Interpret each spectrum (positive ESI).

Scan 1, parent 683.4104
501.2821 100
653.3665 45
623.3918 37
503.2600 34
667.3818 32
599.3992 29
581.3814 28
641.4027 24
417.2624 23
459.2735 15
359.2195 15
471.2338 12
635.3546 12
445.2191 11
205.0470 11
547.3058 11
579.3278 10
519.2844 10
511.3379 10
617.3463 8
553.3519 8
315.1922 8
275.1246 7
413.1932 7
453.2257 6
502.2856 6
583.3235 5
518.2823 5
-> No confident match or formula. Retention 14.1 min.

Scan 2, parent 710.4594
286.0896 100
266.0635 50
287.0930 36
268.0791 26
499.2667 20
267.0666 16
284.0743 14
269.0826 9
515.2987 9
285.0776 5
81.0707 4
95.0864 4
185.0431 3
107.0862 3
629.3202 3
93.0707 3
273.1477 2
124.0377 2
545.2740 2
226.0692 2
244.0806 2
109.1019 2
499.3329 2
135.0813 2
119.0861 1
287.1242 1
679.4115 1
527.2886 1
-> Unassigned. Retention 14.2 min.

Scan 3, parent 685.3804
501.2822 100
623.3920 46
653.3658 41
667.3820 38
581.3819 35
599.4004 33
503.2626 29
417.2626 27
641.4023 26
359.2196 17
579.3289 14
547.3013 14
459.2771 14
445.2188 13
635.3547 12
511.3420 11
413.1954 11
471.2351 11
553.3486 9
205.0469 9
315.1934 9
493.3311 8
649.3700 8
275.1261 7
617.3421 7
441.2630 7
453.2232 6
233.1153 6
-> No annotation. Retention 14.2 min.

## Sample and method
Organism or sample type: Streptomyces scabies
MS platform: Q Exactive
This injection: medium: YMS; genotype: knockout; extract: methanol
Study: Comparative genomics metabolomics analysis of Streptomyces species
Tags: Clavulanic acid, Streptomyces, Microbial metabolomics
